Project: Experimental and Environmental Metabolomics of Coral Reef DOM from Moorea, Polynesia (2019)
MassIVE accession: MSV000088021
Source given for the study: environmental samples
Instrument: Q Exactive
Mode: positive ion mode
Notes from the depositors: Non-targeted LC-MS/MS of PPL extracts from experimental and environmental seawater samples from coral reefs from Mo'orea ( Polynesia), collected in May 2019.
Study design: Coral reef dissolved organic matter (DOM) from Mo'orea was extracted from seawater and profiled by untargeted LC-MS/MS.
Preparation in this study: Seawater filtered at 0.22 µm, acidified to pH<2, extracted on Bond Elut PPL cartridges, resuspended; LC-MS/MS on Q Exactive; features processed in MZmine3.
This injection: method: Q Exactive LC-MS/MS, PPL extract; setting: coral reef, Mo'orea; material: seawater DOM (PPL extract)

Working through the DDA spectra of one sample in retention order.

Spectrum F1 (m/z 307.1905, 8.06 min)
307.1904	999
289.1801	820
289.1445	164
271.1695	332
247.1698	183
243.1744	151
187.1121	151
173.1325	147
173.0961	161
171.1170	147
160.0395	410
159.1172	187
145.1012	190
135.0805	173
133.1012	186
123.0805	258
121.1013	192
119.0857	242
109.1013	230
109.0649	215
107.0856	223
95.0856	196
The ion is C18H27O4+. (p = 1.00).
Peak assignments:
  95.0856 = C7H11+
  107.0856 = C8H11+
  109.0649 = C7H9O+
  109.1013 = C8H13+
  119.0857 = C9H11+
  121.1013 = C9H13+
  123.0805 = C8H11O+
  133.1012 = C10H13+
  135.0805 = C9H11O+
  145.1012 = C11H13+
  159.1172 = C12H15+
  171.1170 = C13H15+
  173.0961 = C12H13O+
  173.1325 = C13H17+
  187.1121 = C13H15O+
  243.1744 = C17H23O+
  247.1698 = C16H23O2+
  271.1695 = C18H23O2+
  289.1801 = C18H25O3+
  307.1904 = precursor

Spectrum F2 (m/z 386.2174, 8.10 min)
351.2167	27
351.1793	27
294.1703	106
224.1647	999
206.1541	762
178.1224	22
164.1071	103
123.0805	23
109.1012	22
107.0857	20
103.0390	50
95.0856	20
Ion C19H32NO7+, likely [M+H]+ of C19H31NO7; structure open. (p = 0.95).
Peak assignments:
  103.0390 = C4H7O3+
  164.1071 = C10H14NO+
  206.1541 = C13H20NO+
  224.1647 = C13H22NO2+
  294.1703 = C16H24NO4+

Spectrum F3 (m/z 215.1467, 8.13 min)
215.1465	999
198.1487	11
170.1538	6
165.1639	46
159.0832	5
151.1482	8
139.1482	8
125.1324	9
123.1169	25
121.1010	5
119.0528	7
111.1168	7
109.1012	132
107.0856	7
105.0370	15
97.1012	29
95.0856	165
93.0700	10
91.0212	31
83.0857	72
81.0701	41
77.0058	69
Ion C12H23OS+, likely [M+H]+ of C12H22OS; structure open. (p = 0.92).
Peak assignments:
  77.0058 = C2H5OS+
  81.0701 = C6H9+
  83.0857 = C6H11+
  91.0212 = C3H7OS+
  93.0700 = C7H9+
  95.0856 = C7H11+
  97.1012 = C7H13+
  105.0370 = C4H9OS+
  107.0856 = C8H11+
  109.1012 = C8H13+
  111.1168 = C8H15+
  119.0528 = C5H11OS+
  123.1169 = C9H15+
  125.1324 = C9H17+
  139.1482 = C10H19+
  151.1482 = C11H19+
  165.1639 = C12H21+
  215.1465 = precursor

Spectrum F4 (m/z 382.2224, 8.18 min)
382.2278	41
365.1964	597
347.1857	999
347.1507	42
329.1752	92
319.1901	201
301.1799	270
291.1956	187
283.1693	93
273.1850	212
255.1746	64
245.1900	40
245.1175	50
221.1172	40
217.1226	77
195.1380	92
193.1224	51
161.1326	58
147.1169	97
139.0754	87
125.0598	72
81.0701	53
Ion C20H32NO6+, likely [M+NH4]+ of C20H28O6; structure open. (p = 0.99).
Peak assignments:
  81.0701 = C6H9+
  125.0598 = C7H9O2+
  139.0754 = C8H11O2+
  147.1169 = C11H15+
  161.1326 = C12H17+
  193.1224 = C12H17O2+
  195.1380 = C12H19O2+
  217.1226 = C14H17O2+
  245.1900 = C17H25O+
  255.1746 = C18H23O+
  273.1850 = C18H25O2+
  283.1693 = C19H23O2+
  291.1956 = C18H27O3+
  301.1799 = C19H25O3+
  319.1901 = C19H27O4+
  329.1752 = C20H25O4+
  347.1857 = C20H27O5+
  365.1964 = C20H29O6+

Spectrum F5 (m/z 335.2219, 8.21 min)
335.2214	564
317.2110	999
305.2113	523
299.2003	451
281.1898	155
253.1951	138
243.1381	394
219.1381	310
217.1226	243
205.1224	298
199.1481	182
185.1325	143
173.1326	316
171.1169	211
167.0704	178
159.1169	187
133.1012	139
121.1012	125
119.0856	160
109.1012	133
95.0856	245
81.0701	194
The ion is C20H31O4+. (p = 1.00).
Peak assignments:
  81.0701 = C6H9+
  95.0856 = C7H11+
  109.1012 = C8H13+
  119.0856 = C9H11+
  121.1012 = C9H13+
  133.1012 = C10H13+
  159.1169 = C12H15+
  167.0704 = C9H11O3+
  171.1169 = C13H15+
  173.1326 = C13H17+
  185.1325 = C14H17+
  199.1481 = C15H19+
  205.1224 = C13H17O2+
  217.1226 = C14H17O2+
  219.1381 = C14H19O2+
  253.1951 = C19H25+
  281.1898 = C20H25O+
  299.2003 = C20H27O2+
  305.2113 = C19H29O3+
  317.2110 = C20H29O3+
  335.2214 = precursor

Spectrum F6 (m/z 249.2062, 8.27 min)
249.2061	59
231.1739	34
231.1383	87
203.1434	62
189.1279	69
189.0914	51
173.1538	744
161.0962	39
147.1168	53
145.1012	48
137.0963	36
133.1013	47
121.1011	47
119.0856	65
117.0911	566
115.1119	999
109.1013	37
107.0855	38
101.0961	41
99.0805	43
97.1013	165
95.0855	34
Ion C13H29O4+, likely [M+H]+ of C13H28O4; structure open. Class: Organooxygen compounds. (p = 0.99).
Peak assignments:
  97.1013 = C7H13+
  99.0805 = C6H11O+
  101.0961 = C6H13O+
  115.1119 = C7H15O+
  117.0911 = C6H13O2+
  119.0856 = C9H11+
  121.1011 = C9H13+
  133.1013 = C10H13+
  147.1168 = C11H15+
  173.1538 = C10H21O2+
  249.2061 = precursor

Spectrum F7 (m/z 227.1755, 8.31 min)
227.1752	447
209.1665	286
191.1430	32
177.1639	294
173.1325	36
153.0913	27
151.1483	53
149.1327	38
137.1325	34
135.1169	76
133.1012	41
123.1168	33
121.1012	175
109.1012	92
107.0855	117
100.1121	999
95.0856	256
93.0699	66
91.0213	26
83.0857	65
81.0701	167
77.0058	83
The ion is C12H23N2O2+. (p = 0.97).
Peak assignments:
  81.0701 = C6H9+
  83.0857 = C6H11+
  93.0699 = C7H9+
  95.0856 = C7H11+
  100.1121 = C6H14N+
  107.0855 = C8H11+
  109.1012 = C8H13+
  121.1012 = C9H13+
  133.1012 = C10H13+
  135.1169 = C10H15+
  151.1483 = C11H19+
  227.1752 = precursor

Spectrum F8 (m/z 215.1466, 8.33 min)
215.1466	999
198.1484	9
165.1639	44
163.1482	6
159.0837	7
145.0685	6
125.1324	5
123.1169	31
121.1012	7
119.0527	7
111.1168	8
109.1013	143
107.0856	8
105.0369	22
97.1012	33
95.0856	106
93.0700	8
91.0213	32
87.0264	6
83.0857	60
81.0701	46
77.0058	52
Ion C12H23OS+, likely [M+H]+ of C12H22OS; structure open. (p = 0.92).
Peak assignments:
  77.0058 = C2H5OS+
  81.0701 = C6H9+
  83.0857 = C6H11+
  87.0264 = C4H7S+
  91.0213 = C3H7OS+
  93.0700 = C7H9+
  95.0856 = C7H11+
  97.1012 = C7H13+
  105.0369 = C4H9OS+
  107.0856 = C8H11+
  109.1013 = C8H13+
  111.1168 = C8H15+
  119.0527 = C5H11OS+
  121.1012 = C9H13+
  123.1169 = C9H15+
  159.0837 = C8H15OS+
  163.1482 = C12H19+
  165.1639 = C12H21+
  215.1466 = precursor

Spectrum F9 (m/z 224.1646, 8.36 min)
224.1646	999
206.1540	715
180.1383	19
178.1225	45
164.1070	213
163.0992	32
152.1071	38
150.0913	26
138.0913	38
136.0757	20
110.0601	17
Ion C13H22NO2+, likely [M+H]+ of C13H21NO2; structure open. (p = 0.85).
Peak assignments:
  138.0913 = C8H12NO+
  152.1071 = C9H14NO+
  164.1070 = C10H14NO+
  178.1225 = C11H16NO+
  206.1540 = C13H20NO+
  224.1646 = precursor

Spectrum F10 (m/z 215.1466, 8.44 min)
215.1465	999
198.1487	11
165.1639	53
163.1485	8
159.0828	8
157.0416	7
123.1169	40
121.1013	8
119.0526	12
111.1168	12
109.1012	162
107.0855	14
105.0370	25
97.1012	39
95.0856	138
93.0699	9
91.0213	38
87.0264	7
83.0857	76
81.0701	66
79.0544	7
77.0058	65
Ion C12H23OS+, likely [M+H]+ of C12H22OS; structure open. (p = 0.92).
Peak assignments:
  77.0058 = C2H5OS+
  79.0544 = C6H7+
  81.0701 = C6H9+
  83.0857 = C6H11+
  87.0264 = C4H7S+
  91.0213 = C3H7OS+
  93.0699 = C7H9+
  95.0856 = C7H11+
  97.1012 = C7H13+
  105.0370 = C4H9OS+
  107.0855 = C8H11+
  109.1012 = C8H13+
  111.1168 = C8H15+
  119.0526 = C5H11OS+
  121.1013 = C9H13+
  123.1169 = C9H15+
  163.1485 = C12H19+
  165.1639 = C12H21+
  215.1465 = precursor

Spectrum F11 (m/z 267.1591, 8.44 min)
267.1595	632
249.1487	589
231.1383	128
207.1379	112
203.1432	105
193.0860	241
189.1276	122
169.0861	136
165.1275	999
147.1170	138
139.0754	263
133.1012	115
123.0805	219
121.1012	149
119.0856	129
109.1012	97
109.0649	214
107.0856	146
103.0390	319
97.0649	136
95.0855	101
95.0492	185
The ion is C15H23O4+. (p = 1.00).
Peak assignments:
  95.0492 = C6H7O+
  95.0855 = C7H11+
  97.0649 = C6H9O+
  103.0390 = C4H7O3+
  107.0856 = C8H11+
  109.0649 = C7H9O+
  109.1012 = C8H13+
  119.0856 = C9H11+
  121.1012 = C9H13+
  123.0805 = C8H11O+
  133.1012 = C10H13+
  139.0754 = C8H11O2+
  147.1170 = C11H15+
  165.1275 = C11H17O+
  169.0861 = C9H13O3+
  189.1276 = C13H17O+
  193.0860 = C11H13O3+
  203.1432 = C14H19O+
  207.1379 = C13H19O2+
  231.1383 = C15H19O2+
  249.1487 = C15H21O3+
  267.1595 = precursor

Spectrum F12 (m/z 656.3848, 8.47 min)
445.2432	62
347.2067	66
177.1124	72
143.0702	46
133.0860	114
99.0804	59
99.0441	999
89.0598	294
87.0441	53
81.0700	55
Ion C30H58NO14+, likely [M+NH4]+ of C30H54O14; structure open. Class: Carboxylic acids and derivatives. (p = 0.98).
Peak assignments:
  81.0700 = C6H9+
  87.0441 = C4H7O2+
  89.0598 = C4H9O2+
  99.0441 = C5H7O2+
  99.0804 = C6H11O+
  133.0860 = C6H13O3+
  143.0702 = C7H11O3+
  177.1124 = C8H17O4+
  347.2067 = C17H31O7+
